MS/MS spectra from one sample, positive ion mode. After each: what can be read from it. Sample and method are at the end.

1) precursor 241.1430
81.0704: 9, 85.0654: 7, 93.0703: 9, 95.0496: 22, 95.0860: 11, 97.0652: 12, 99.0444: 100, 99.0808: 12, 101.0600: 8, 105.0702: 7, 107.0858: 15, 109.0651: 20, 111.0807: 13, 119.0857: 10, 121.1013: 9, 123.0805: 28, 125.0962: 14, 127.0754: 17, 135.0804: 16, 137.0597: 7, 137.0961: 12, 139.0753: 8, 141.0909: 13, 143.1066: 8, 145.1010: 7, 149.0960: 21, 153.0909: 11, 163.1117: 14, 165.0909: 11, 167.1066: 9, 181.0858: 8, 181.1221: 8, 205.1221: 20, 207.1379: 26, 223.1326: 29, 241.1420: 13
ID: The ion is C13H21O4+. (p = 0.98). tR 2.1 min.
Fragment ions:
241.1420 C13H21O4+ precursor
223.1326 C13H19O3+ (H2O lost)
205.1221 C13H17O2+ (2 H2O lost)
181.1221 C11H17O2+ (C2H4O2 lost)
181.0858 C10H13O3+ (C3H8O lost)
167.1066 C10H15O2+ (C3H6O2 lost)
165.0909 C10H13O2+ (C3H8O2 lost)
163.1117 C11H15O+ (C2H6O3 lost)
153.0909 C9H13O2+ (C4H8O2 lost)
145.1010 C11H13+ (C2H8O4 lost)
143.1066 C8H15O2+ (C5H6O2 lost)
141.0909 C8H13O2+
139.0753 C8H11O2+
137.0961 C9H13O+
137.0597 C8H9O2+
127.0754 C7H11O2+
119.0857 C9H11+
111.0807 C7H11O+
109.0651 C7H9O+
107.0858 C8H11+
105.0702 C8H9+
101.0600 C5H9O2+
99.0808 C6H11O+
99.0444 C5H7O2+
97.0652 C6H9O+
95.0860 C7H11+
95.0496 C6H7O+
93.0703 C7H9+
85.0654 C5H9O+
81.0704 C6H9+

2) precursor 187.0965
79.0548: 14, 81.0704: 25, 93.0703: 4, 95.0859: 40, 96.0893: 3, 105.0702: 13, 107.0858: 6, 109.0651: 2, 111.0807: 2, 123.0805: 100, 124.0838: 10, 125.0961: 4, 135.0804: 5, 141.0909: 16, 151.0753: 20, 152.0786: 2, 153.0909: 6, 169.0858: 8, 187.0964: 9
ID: The ion is C9H15O4+. (p = 1.00). tR 2.1 min.
Fragment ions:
187.0964 C9H15O4+ precursor
169.0858 C9H13O3+ (H2O lost)
151.0753 C9H11O2+ (2 H2O lost)
141.0909 C8H13O2+ (CH2O2 lost)
107.0858 C8H11+ (CH4O4 lost)
105.0702 C8H9+ (CH6O4 lost)
95.0859 C7H11+ (C2H4O4 lost)
93.0703 C7H9+ (C2H6O4 lost)
81.0704 C6H9+
79.0548 C6H7+

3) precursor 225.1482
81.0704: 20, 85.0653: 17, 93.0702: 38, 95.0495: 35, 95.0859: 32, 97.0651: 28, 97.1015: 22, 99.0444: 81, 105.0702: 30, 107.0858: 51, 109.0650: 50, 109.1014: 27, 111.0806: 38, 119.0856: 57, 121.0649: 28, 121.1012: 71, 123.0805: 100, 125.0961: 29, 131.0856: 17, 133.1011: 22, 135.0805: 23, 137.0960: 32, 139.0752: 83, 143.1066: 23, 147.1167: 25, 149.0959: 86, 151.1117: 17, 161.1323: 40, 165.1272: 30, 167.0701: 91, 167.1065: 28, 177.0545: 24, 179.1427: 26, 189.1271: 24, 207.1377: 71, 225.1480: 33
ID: The ion is C13H21O3+. (p = 1.00). tR 2.1 min.
Fragment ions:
225.1480 C13H21O3+ precursor
207.1377 C13H19O2+ (H2O lost)
189.1271 C13H17O+ (2 H2O lost)
179.1427 C12H19O+ (CH2O2 lost)
167.1065 C10H15O2+ (C3H6O lost)
167.0701 C9H11O3+ (C4H10 lost)
165.1272 C11H17O+ (C2H4O2 lost)
161.1323 C12H17+ (CH2O2 + H2O lost)
151.1117 C10H15O+ (C3H6O2 lost)
147.1167 C11H15+ (C2H6O3 lost)
143.1066 C8H15O2+ (C5H6O lost)
139.0752 C8H11O2+ (C5H10O lost)
137.0960 C9H13O+ (C4H8O2 lost)
131.0856 C10H11+ (C3H10O3 lost)
121.0649 C8H9O+
119.0856 C9H11+
111.0806 C7H11O+
109.1014 C8H13+
109.0650 C7H9O+
107.0858 C8H11+
105.0702 C8H9+
99.0444 C5H7O2+
97.1015 C7H13+
97.0651 C6H9O+
95.0859 C7H11+
95.0495 C6H7O+
93.0702 C7H9+
85.0653 C5H9O+
81.0704 C6H9+

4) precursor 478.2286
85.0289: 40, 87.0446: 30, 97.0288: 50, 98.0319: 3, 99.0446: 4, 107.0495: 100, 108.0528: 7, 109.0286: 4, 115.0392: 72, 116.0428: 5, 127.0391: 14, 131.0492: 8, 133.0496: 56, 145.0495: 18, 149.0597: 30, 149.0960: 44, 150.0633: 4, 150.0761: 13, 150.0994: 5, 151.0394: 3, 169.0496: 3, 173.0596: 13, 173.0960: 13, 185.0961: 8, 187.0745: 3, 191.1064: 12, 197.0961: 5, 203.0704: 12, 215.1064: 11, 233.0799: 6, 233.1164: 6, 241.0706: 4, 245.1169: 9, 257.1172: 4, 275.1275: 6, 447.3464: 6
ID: [M+NH4]+ of C21H32O11; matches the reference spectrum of CC(CCc1ccc(O)cc1)OC1OC(COC2OCC(O)(CO)C2O)C(O)C(O)C1O. The spectrum does not separate it from 4-(4-Hydroxyphenyl)-2-butanyl 6-O-[(4xi)-alpha-L-threo-pentofuranosyl]-beta-D-glucopyranoside (CC(CCc1ccc(O)cc1)OC1OC(COC2OC(CO)C(O)C2O)C(O)C(O)C1O). Class: Fatty Acyls. tR 2.2 min.
Fragment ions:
257.1172 C16H17O3+
245.1169 C15H17O3+
241.0706 C11H13O6+
233.1164 C14H17O3+
215.1064 C14H15O2+
203.0704 C12H11O3+
197.0961 C14H13O+
191.1064 C12H15O2+
185.0961 C13H13O+
173.0960 C12H13O+
173.0596 C11H9O2+
150.0761 C5H12NO4+
149.0597 C9H9O2+
145.0495 C6H9O4+
133.0496 C5H9O4+
131.0492 C9H7O+
127.0391 C6H7O3+
115.0392 C5H7O3+
109.0286 C6H5O2+
107.0495 C7H7O+
97.0288 C5H5O2+
87.0446 C4H7O2+
85.0289 C4H5O2+

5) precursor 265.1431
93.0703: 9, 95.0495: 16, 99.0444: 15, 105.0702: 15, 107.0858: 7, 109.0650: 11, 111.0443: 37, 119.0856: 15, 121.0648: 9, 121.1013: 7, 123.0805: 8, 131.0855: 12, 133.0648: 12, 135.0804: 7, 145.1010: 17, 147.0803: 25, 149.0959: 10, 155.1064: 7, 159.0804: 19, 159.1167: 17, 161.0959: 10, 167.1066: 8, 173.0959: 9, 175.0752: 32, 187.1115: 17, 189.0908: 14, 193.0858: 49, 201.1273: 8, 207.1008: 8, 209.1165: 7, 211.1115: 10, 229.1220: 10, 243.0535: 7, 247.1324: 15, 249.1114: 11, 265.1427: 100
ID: The ion is C15H21O4+. (p = 1.00). tR 2.1 min.
Fragment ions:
265.1427 C15H21O4+ precursor
249.1114 C14H17O4+ (CH4 lost)
247.1324 C15H19O3+ (H2O lost)
229.1220 C15H17O2+ (2 H2O lost)
211.1115 C15H15O+ (3 H2O lost)
209.1165 C12H17O3+ (C3H4O lost)
201.1273 C14H17O+ (CH2O2 + H2O lost)
193.0858 C11H13O3+ (C4H8O lost)
189.0908 C12H13O2+ (C3H8O2 lost)
187.1115 C13H15O+ (C2H6O3 lost)
175.0752 C11H11O2+ (C4H10O2 lost)
173.0959 C12H13O+ (C3H8O3 lost)
167.1066 C10H15O2+ (C5H6O2 lost)
161.0959 C11H13O+
159.1167 C12H15+
159.0804 C11H11O+
155.1064 C9H15O2+
147.0803 C10H11O+
145.1010 C11H13+
133.0648 C9H9O+
131.0855 C10H11+
121.0648 C8H9O+
119.0856 C9H11+
111.0443 C6H7O2+
109.0650 C7H9O+
107.0858 C8H11+
105.0702 C8H9+
99.0444 C5H7O2+
95.0495 C6H7O+
93.0703 C7H9+

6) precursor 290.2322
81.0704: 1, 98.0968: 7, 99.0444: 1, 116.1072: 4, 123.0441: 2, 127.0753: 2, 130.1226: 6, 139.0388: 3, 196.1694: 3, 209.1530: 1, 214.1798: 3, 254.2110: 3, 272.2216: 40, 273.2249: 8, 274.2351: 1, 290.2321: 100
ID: Ion C15H32NO4+, likely [M+H]+ of C15H31NO4; structure open. (p = 0.77). tR 2.2 min.
Fragment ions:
290.2321 C15H32NO4+ precursor
272.2216 C15H30NO3+ (H2O lost)
254.2110 C15H28NO2+ (2 H2O lost)
214.1798 C12H24NO2+ (C3H8O2 lost)
196.1694 C12H22NO+ (C3H10O3 lost)
130.1226 C7H16NO+
127.0753 C7H11O2+
116.1072 C6H14NO+
98.0968 C6H12N+

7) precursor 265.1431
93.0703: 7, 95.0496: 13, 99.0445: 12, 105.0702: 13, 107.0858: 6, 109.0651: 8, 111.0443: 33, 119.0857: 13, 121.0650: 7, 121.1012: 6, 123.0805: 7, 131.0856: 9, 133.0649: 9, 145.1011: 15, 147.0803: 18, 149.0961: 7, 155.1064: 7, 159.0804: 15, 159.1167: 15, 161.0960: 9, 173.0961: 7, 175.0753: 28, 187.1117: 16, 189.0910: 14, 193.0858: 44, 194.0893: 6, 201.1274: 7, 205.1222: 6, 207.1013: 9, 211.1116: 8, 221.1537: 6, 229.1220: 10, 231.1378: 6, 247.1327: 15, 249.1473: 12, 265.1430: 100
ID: The ion is C15H21O4+. (p = 1.00). tR 2.2 min.
Fragment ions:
265.1430 C15H21O4+ precursor
247.1327 C15H19O3+ (H2O lost)
229.1220 C15H17O2+ (2 H2O lost)
221.1537 C14H21O2+ (CO2 lost)
211.1116 C15H15O+ (3 H2O lost)
207.1013 C12H15O3+ (C3H6O lost)
205.1222 C13H17O2+ (C2H4O2 lost)
201.1274 C14H17O+ (CH2O2 + H2O lost)
193.0858 C11H13O3+ (C4H8O lost)
189.0910 C12H13O2+ (C3H8O2 lost)
187.1117 C13H15O+ (C2H6O3 lost)
175.0753 C11H11O2+ (C4H10O2 lost)
173.0961 C12H13O+ (C3H8O3 lost)
161.0960 C11H13O+
159.1167 C12H15+
159.0804 C11H11O+
155.1064 C9H15O2+
147.0803 C10H11O+
145.1011 C11H13+
133.0649 C9H9O+
131.0856 C10H11+
121.0650 C8H9O+
119.0857 C9H11+
111.0443 C6H7O2+
109.0651 C7H9O+
107.0858 C8H11+
105.0702 C8H9+
99.0445 C5H7O2+
95.0496 C6H7O+
93.0703 C7H9+

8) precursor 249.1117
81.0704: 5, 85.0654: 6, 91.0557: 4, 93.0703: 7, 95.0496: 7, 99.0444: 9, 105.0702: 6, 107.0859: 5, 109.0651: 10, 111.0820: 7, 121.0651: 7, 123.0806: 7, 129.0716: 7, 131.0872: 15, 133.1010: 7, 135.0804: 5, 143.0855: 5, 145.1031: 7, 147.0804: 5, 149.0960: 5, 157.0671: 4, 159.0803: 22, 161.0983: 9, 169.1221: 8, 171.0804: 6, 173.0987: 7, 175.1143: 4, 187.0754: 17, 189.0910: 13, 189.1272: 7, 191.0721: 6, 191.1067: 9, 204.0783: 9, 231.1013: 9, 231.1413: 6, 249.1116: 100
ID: The ion is C14H17O4+. (p = 0.99). tR 2.1 min.
Fragment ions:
249.1116 C14H17O4+ precursor
231.1013 C14H15O3+ (H2O lost)
204.0783 C12H12O3+•
191.1067 C12H15O2+ (C2H2O2 lost)
189.0910 C12H13O2+ (C2H4O2 lost)
187.0754 C12H11O2+ (C2H6O2 lost)
171.0804 C12H11O+ (C2H6O3 lost)
159.0803 C11H11O+ (C3H6O3 lost)
147.0804 C10H11O+
143.0855 C11H11+
121.0651 C8H9O+
109.0651 C7H9O+
107.0859 C8H11+
105.0702 C8H9+
99.0444 C5H7O2+
95.0496 C6H7O+
93.0703 C7H9+
85.0654 C5H9O+
81.0704 C6H9+

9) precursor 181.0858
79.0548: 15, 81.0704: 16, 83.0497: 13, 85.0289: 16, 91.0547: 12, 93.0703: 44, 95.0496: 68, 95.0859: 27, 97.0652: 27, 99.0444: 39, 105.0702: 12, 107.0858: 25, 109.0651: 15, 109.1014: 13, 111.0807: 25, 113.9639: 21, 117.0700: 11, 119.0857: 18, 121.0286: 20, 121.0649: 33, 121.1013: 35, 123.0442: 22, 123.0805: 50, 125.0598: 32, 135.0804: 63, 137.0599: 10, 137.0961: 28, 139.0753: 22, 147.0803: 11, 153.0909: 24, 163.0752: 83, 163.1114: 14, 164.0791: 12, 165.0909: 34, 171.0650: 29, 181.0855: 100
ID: The ion is C10H13O3+. (p = 1.00). tR 2.1 min.
Fragment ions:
181.0855 C10H13O3+ precursor
163.0752 C10H11O2+ (H2O lost)
153.0909 C9H13O2+ (CO lost)
139.0753 C8H11O2+ (C2H2O lost)
137.0961 C9H13O+ (CO2 lost)
137.0599 C8H9O2+ (C2H4O lost)
125.0598 C7H9O2+ (C3H4O lost)
123.0442 C7H7O2+ (C3H6O lost)
121.0649 C8H9O+ (C2H4O2 lost)
121.0286 C7H5O2+ (C3H8O lost)
119.0857 C9H11+ (CH2O3 lost)
117.0700 C9H9+ (CH2O2 + H2O lost)
111.0807 C7H11O+ (C3H2O2 lost)
109.1014 C8H13+ (C2O3 lost)
109.0651 C7H9O+ (C3H4O2 lost)
107.0858 C8H11+ (C2H2O3 lost)
105.0702 C8H9+ (C2H4O3 lost)
99.0444 C5H7O2+ (C5H6O lost)
97.0652 C6H9O+ (C4H4O2 lost)
95.0859 C7H11+ (C3H2O3 lost)
95.0496 C6H7O+ (C4H6O2 lost)
93.0703 C7H9+ (C3H4O3 lost)
91.0547 C7H7+ (C3H6O3 lost)
85.0289 C4H5O2+ (C6H8O lost)
83.0497 C5H7O+ (C5H6O2 lost)
81.0704 C6H9+
79.0548 C6H7+

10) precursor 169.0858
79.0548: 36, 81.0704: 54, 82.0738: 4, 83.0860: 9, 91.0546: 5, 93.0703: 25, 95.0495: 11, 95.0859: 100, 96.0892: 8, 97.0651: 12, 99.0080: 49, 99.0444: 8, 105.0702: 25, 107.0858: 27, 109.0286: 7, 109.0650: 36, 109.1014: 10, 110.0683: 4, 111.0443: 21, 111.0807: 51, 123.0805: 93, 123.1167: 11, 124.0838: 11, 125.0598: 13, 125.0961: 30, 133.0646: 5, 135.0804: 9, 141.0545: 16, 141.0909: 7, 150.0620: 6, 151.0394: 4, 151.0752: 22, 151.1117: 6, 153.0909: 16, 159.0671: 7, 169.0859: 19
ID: The ion is C9H13O3+. (p = 1.00). tR 2.1 min.
Fragment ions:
169.0859 C9H13O3+ precursor
151.0752 C9H11O2+ (H2O lost)
141.0909 C8H13O2+ (CO lost)
141.0545 C7H9O3+ (C2H4 lost)
133.0646 C9H9O+ (2 H2O lost)
125.0598 C7H9O2+ (C2H4O lost)
111.0807 C7H11O+ (C2H2O2 lost)
111.0443 C6H7O2+ (C3H6O lost)
109.0650 C7H9O+ (C2H4O2 lost)
109.0286 C6H5O2+ (C3H8O lost)
107.0858 C8H11+ (CH2O3 lost)
105.0702 C8H9+ (CH2O2 + H2O lost)
99.0444 C5H7O2+ (C4H6O lost)
99.0080 C4H3O3+ (C5H10 lost)
97.0651 C6H9O+ (C3H4O2 lost)
95.0859 C7H11+ (C2H2O3 lost)
95.0495 C6H7O+ (C3H6O2 lost)
93.0703 C7H9+ (C2H4O3 lost)
91.0546 C7H7+ (C2H6O3 lost)
83.0860 C6H11+ (C3H2O3 lost)
81.0704 C6H9+ (C3H4O3 lost)
79.0548 C6H7+ (C3H6O3 lost)

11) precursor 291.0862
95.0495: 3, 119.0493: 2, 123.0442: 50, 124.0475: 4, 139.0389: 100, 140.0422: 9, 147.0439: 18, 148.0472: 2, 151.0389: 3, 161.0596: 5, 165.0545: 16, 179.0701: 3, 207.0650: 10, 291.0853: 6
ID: Putatively epicatechin (C15H14O6, [M+H]+): Oc1cc(O)c2c(c1)OC(c1ccc(O)c(O)c1)C(O)C2 Alternative with the same formula: 3`,4,4`,5,7-Pentahydroxyflavan (Oc1cc(O)c2c(c1)OC(c1ccc(O)c(O)c1)CC2O). (Phenylpropanoids and polyketides > Flavonoids). tR 2.1 min.
Fragment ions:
291.0853 C15H15O6+ precursor
207.0650 C11H11O4+ (C4H4O2 lost)
179.0701 C10H11O3+
165.0545 C9H9O3+
161.0596 C10H9O2+
151.0389 C8H7O3+
147.0439 C9H7O2+
139.0389 C7H7O3+
123.0442 C7H7O2+
119.0493 C8H7O+
95.0495 C6H7O+

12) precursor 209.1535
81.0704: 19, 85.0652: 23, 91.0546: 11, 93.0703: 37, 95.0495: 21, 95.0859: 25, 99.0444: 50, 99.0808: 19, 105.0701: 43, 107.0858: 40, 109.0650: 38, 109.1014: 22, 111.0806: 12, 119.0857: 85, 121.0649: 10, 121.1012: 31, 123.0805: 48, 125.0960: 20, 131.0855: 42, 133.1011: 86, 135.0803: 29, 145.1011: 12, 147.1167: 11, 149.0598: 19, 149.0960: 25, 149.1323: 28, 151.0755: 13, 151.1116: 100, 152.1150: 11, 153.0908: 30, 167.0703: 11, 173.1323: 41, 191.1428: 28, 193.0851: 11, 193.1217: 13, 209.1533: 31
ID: The ion is C13H21O2+. (p = 1.00). tR 2.1 min.
Fragment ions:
209.1533 C13H21O2+ precursor
193.1217 C12H17O2+ (CH4 lost)
191.1428 C13H19O+ (H2O lost)
173.1323 C13H17+ (2 H2O lost)
153.0908 C9H13O2+ (C4H8 lost)
151.1116 C10H15O+ (C3H6O lost)
151.0755 C9H11O2+ (C4H10 lost)
149.1323 C11H17+ (C2H4O2 lost)
147.1167 C11H15+ (C2H6O2 lost)
145.1011 C11H13+ (C2H8O2 lost)
131.0855 C10H11+ (C3H10O2 lost)
121.0649 C8H9O+ (C5H12O lost)
119.0857 C9H11+ (C4H10O2 lost)
111.0806 C7H11O+ (C6H10O lost)
109.1014 C8H13+
109.0650 C7H9O+
107.0858 C8H11+
105.0701 C8H9+
99.0808 C6H11O+
99.0444 C5H7O2+
95.0859 C7H11+
95.0495 C6H7O+
93.0703 C7H9+
91.0546 C7H7+
85.0652 C5H9O+
81.0704 C6H9+

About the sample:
Listed for the study as a whole: Homo sapiens, environmental samples
MS platform: Orbitrap (Q-Exactive)
Preparation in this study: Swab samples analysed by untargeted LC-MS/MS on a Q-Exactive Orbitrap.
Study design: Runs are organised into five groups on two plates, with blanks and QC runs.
Sample metadata: material: swab
Repository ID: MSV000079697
